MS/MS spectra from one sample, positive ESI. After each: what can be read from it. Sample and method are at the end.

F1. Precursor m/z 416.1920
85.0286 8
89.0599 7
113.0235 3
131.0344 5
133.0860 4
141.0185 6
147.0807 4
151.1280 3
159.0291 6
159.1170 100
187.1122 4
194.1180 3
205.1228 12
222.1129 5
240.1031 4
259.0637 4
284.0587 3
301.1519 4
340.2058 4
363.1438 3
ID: C19H30NO9+; most likely C19H26O9 as [M+NH4]+. No structure assigned. Estimated probability 0.95. Collision energy 30.
Peaks: m/z 85.0286 C4H5O2+; m/z 89.0599 C4H9O2+; m/z 131.0344 C5H7O4+; m/z 133.0860 C6H13O3+; m/z 141.0185 C6H5O4+; m/z 147.0807 C10H11O+; m/z 159.0291 C6H7O5+; m/z 159.1170 C12H15+; m/z 187.1122 C13H15O+; m/z 205.1228 C13H17O2+; m/z 222.1129 C12H16NO3+

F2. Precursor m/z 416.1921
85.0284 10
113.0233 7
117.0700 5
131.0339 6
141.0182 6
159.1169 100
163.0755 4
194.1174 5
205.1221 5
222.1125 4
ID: C19H30NO9+; most likely C19H26O9 as [M+NH4]+. No structure assigned. Estimated probability 0.96. Collision energy 40.
Peaks: m/z 85.0284 C4H5O2+; m/z 113.0233 C5H5O3+; m/z 117.0700 C9H9+; m/z 131.0339 C5H7O4+; m/z 141.0182 C6H5O4+; m/z 159.1169 C12H15+; m/z 163.0755 C10H11O2+; m/z 194.1174 C11H16NO2+; m/z 205.1221 C13H17O2+

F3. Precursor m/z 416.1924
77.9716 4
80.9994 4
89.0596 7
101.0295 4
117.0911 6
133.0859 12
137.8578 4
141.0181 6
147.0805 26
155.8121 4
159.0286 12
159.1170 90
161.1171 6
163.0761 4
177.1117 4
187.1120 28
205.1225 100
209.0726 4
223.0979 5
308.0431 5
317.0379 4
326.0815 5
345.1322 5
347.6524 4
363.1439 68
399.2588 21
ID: C19H30NO9+; most likely C19H26O9 as [M+NH4]+. No structure assigned. Estimated probability 0.93. Collision energy 15.
Peaks: m/z 89.0596 C4H9O2+; m/z 117.0911 C6H13O2+; m/z 133.0859 C6H13O3+; m/z 141.0181 C6H5O4+; m/z 147.0805 C10H11O+; m/z 159.0286 C6H7O5+; m/z 159.1170 C12H15+; m/z 161.1171 C8H17O3+; m/z 177.1117 C8H17O4+; m/z 187.1120 C13H15O+; m/z 205.1225 C13H17O2+; m/z 363.1439 C19H23O7+ (2 H2O + NH3 lost)

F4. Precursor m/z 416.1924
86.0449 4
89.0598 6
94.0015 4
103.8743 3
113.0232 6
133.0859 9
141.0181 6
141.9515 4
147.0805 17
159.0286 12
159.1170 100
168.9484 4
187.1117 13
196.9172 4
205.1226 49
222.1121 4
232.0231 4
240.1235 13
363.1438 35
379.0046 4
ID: C19H30NO9+; most likely C19H26O9 as [M+NH4]+. No structure assigned. Estimated probability 0.94. Collision energy 20.
Peaks: m/z 89.0598 C4H9O2+; m/z 113.0232 C5H5O3+; m/z 133.0859 C6H13O3+; m/z 141.0181 C6H5O4+; m/z 147.0805 C10H11O+; m/z 159.0286 C6H7O5+; m/z 159.1170 C12H15+; m/z 187.1117 C13H15O+; m/z 205.1226 C13H17O2+; m/z 240.1235 C12H18NO4+; m/z 363.1438 C19H23O7+ (2 H2O + NH3 lost)

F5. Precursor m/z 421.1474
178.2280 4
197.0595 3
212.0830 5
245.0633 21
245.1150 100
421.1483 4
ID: The ion is C19H26NaO9+. Estimated probability 0.95. Collision energy 40.
Peaks: m/z 245.0633 C8H14NaO7+; m/z 245.1150 C13H18NaO3+; m/z 421.1483 precursor

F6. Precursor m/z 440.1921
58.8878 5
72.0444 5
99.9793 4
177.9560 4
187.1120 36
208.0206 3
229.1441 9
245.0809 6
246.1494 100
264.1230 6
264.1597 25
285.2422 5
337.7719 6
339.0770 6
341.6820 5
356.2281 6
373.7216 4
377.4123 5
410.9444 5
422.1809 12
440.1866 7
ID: The ion is C21H30NO9+. Estimated probability 0.97. Collision energy 20.
Peaks: m/z 72.0444 C3H6NO+; m/z 187.1120 C13H15O+; m/z 229.1441 C12H21O4+; m/z 245.0809 C14H13O4+; m/z 246.1494 C15H20NO2+; m/z 264.1230 C14H18NO4+; m/z 264.1597 C15H22NO3+; m/z 422.1809 C21H28NO8+ (H2O lost)

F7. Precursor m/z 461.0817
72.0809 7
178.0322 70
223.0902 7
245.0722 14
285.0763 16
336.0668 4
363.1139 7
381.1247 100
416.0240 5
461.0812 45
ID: C19H22N2NaO6S2+; most likely C19H22N2O6S2 as [M+Na]+. No structure assigned. Estimated probability 0.98. Collision energy 25.
Peaks: m/z 72.0809 C4H10N+; m/z 223.0902 C11H15N2OS+; m/z 336.0668 C17H15NNaO3S+; m/z 363.1139 C19H20N2NaO2S+ (H2O4S lost); m/z 381.1247 C19H22N2NaO3S+ (SO3 lost); m/z 416.0240 C17H15NNaO6S2+ (C2H7N lost); m/z 461.0812 precursor

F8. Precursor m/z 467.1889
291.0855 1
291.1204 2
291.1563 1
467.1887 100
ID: The ion is C21H32NaO10+. Estimated probability 0.93. Collision energy 20.
Peaks: m/z 291.1204 C14H20NaO5+; m/z 291.1563 C15H24NaO4+; m/z 467.1887 precursor

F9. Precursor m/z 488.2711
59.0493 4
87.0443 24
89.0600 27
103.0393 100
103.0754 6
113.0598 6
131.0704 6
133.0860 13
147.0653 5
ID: C20H42NO12+; most likely C20H38O12 as [M+NH4]+. No structure assigned. Estimated probability 0.95. Collision energy 40.
Peaks: m/z 59.0493 C3H7O+; m/z 87.0443 C4H7O2+; m/z 89.0600 C4H9O2+; m/z 103.0393 C4H7O3+; m/z 103.0754 C5H11O2+; m/z 113.0598 C6H9O2+; m/z 131.0704 C6H11O3+; m/z 133.0860 C6H13O3+; m/z 147.0653 C6H11O4+
Structure candidates for C20H38O12 [M+NH4]+, most likely first: COC(=O)CCOCCOCCOCCOCCOCCOCCOCCOCC(=O)O: 0.25; CC(=O)OCCOCCOCCOCCOCCOCCOCCOCCOCC(=O)O: 0.17; O=CCOCCOCCOCCOCCOCCOCCOCCOCCOCC(=O)O (in silico): 0.03; other: 0.55

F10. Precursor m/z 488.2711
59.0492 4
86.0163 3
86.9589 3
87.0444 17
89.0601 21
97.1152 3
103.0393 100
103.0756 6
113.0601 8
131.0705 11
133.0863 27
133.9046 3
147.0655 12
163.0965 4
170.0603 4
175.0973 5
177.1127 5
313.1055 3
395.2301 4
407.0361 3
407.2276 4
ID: C20H42NO12+; most likely C20H38O12 as [M+NH4]+. No structure assigned. Estimated probability 0.95. Collision energy 30.
Peaks: m/z 87.0444 C4H7O2+; m/z 89.0601 C4H9O2+; m/z 103.0393 C4H7O3+; m/z 103.0756 C5H11O2+; m/z 113.0601 C6H9O2+; m/z 131.0705 C6H11O3+; m/z 133.0863 C6H13O3+; m/z 147.0655 C6H11O4+; m/z 163.0965 C7H15O4+; m/z 170.0603 C11H8NO+; m/z 175.0973 C8H15O4+; m/z 177.1127 C8H17O4+; m/z 407.2276 C19H35O9+ (CH7NO3 lost)
Structure candidates for C20H38O12 [M+NH4]+, most likely first: COC(=O)CCOCCOCCOCCOCCOCCOCCOCCOCC(=O)O: 0.25; CC(=O)OCCOCCOCCOCCOCCOCCOCCOCCOCC(=O)O: 0.17; O=CCOCCOCCOCCOCCOCCOCCOCCOCCOCC(=O)O (in silico): 0.03; other: 0.55

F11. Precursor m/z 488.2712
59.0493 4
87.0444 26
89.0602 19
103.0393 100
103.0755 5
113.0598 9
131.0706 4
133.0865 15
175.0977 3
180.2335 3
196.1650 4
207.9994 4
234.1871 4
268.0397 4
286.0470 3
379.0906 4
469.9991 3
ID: C20H42NO12+; most likely C20H38O12 as [M+NH4]+. No structure assigned. Estimated probability 0.95. Collision energy 40.
Peaks: m/z 87.0444 C4H7O2+; m/z 89.0602 C4H9O2+; m/z 103.0393 C4H7O3+; m/z 103.0755 C5H11O2+; m/z 113.0598 C6H9O2+; m/z 131.0706 C6H11O3+; m/z 133.0865 C6H13O3+
Structure candidates for C20H38O12 [M+NH4]+, most likely first: COC(=O)CCOCCOCCOCCOCCOCCOCCOCCOCC(=O)O: 0.25; CC(=O)OCCOCCOCCOCCOCCOCCOCCOCCOCC(=O)O: 0.17; O=CCOCCOCCOCCOCCOCCOCCOCCOCCOCC(=O)O (in silico): 0.03; other: 0.55

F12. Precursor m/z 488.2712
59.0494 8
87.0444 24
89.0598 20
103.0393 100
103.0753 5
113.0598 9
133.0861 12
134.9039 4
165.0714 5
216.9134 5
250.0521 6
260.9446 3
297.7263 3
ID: C20H42NO12+; most likely C20H38O12 as [M+NH4]+. No structure assigned. Estimated probability 0.95. Collision energy 40.
Peaks: m/z 59.0494 C3H7O+; m/z 87.0444 C4H7O2+; m/z 89.0598 C4H9O2+; m/z 103.0393 C4H7O3+; m/z 103.0753 C5H11O2+; m/z 113.0598 C6H9O2+; m/z 133.0861 C6H13O3+
Structure candidates for C20H38O12 [M+NH4]+, most likely first: COC(=O)CCOCCOCCOCCOCCOCCOCCOCCOCC(=O)O: 0.25; CC(=O)OCCOCCOCCOCCOCCOCCOCCOCCOCC(=O)O: 0.17; O=CCOCCOCCOCCOCCOCCOCCOCCOCCOCC(=O)O (in silico): 0.03; other: 0.55

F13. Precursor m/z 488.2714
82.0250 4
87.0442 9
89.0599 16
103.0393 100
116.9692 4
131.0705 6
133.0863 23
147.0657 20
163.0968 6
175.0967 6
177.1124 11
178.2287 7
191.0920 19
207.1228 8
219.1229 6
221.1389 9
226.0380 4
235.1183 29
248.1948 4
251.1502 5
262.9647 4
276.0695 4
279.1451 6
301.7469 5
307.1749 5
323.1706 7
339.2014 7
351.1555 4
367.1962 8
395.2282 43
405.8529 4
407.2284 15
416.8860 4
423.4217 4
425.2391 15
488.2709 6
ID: C20H42NO12+; most likely C20H38O12 as [M+NH4]+. No structure assigned. Likely class: Carboxylic acids and derivatives. Estimated probability 0.96. Collision energy 20.
Peaks: m/z 87.0442 C4H7O2+; m/z 89.0599 C4H9O2+; m/z 103.0393 C4H7O3+; m/z 131.0705 C6H11O3+; m/z 133.0863 C6H13O3+; m/z 147.0657 C6H11O4+; m/z 163.0968 C7H15O4+; m/z 175.0967 C8H15O4+; m/z 177.1124 C8H17O4+; m/z 191.0920 C8H15O5+; m/z 207.1228 C9H19O5+; m/z 219.1229 C10H19O5+; m/z 221.1389 C10H21O5+; m/z 235.1183 C10H19O6+; m/z 251.1502 C11H23O6+; m/z 279.1451 C12H23O7+; m/z 307.1749 C14H27O7+; m/z 323.1706 C14H27O8+; m/z 339.2014 C15H31O8+; m/z 367.1962 C16H31O9+; m/z 395.2282 C18H35O9+ (C2H7NO3 lost); m/z 407.2284 C19H35O9+ (CH7NO3 lost); m/z 425.2391 C19H37O10+ (CH5NO2 lost); m/z 488.2709 precursor

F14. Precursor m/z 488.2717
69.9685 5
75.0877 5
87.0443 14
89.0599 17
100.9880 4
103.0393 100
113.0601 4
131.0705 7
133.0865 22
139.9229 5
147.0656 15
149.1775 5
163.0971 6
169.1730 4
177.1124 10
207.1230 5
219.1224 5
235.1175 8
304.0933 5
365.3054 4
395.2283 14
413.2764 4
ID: C20H42NO12+; most likely C20H38O12 as [M+NH4]+. No structure assigned. Estimated probability 0.93. Collision energy 25.
Peaks: m/z 87.0443 C4H7O2+; m/z 89.0599 C4H9O2+; m/z 100.9880 C3HO4+; m/z 103.0393 C4H7O3+; m/z 131.0705 C6H11O3+; m/z 133.0865 C6H13O3+; m/z 147.0656 C6H11O4+; m/z 163.0971 C7H15O4+; m/z 177.1124 C8H17O4+; m/z 207.1230 C9H19O5+; m/z 219.1224 C10H19O5+; m/z 235.1175 C10H19O6+; m/z 395.2283 C18H35O9+ (C2H7NO3 lost)
Structure candidates for C20H38O12 [M+NH4]+, most likely first: COC(=O)CCOCCOCCOCCOCCOCCOCCOCCOCC(=O)O: 0.24; CC(=O)OCCOCCOCCOCCOCCOCCOCCOCCOCC(=O)O: 0.17; O=CCOCCOCCOCCOCCOCCOCCOCCOCCOCC(=O)O (in silico): 0.03; other: 0.56

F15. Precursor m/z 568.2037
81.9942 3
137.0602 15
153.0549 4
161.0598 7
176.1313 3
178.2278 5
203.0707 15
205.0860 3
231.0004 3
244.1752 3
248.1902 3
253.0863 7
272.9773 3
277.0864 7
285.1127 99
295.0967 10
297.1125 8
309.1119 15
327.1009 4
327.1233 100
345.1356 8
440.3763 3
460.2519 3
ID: C26H34NO13+; most likely C26H30O13 as [M+NH4]+. No structure assigned. Estimated probability 0.97. Collision energy 40.
Peaks: m/z 137.0602 C8H9O2+; m/z 161.0598 C10H9O2+; m/z 203.0707 C12H11O3+; m/z 253.0863 C16H13O3+; m/z 277.0864 C18H13O3+; m/z 285.1127 C17H17O4+; m/z 295.0967 C18H15O4+; m/z 297.1125 C18H17O4+; m/z 309.1119 C19H17O4+; m/z 327.1233 C19H19O5+

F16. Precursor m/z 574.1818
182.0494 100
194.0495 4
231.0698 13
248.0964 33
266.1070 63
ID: The ion is C22H32N5O11S+. Estimated probability 0.97. Collision energy 50.

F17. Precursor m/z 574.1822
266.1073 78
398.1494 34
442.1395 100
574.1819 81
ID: C22H32N5O11S+; most likely C22H31N5O11S as [M+H]+. No structure assigned. Estimated probability 0.92. Collision energy 20.
Peaks: m/z 266.1073 C11H16N5OS+; m/z 398.1494 C16H24N5O5S+; m/z 442.1395 C17H24N5O7S+; m/z 574.1819 precursor

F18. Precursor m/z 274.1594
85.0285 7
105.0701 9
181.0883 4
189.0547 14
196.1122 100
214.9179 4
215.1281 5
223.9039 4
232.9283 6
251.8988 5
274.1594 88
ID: C20H20N+; most likely C20H19N as [M+H]+. No structure assigned. Estimated probability 0.95. Collision energy 20.
Peaks: m/z 105.0701 C8H9+; m/z 196.1122 C14H14N+ (C6H6 lost); m/z 274.1594 precursor
Structure candidates for C20H19N [M+H]+, most likely first: N-phenyl-2-(1-phenylethyl)aniline, CC(c1ccccc1)c1ccccc1Nc1ccccc1: 0.40; CC(c1ccccc1)c1cccc(-c2ccccc2)c1N (in silico): 0.07; other: 0.53

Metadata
Organism listed for the study: Homo sapiens
Study: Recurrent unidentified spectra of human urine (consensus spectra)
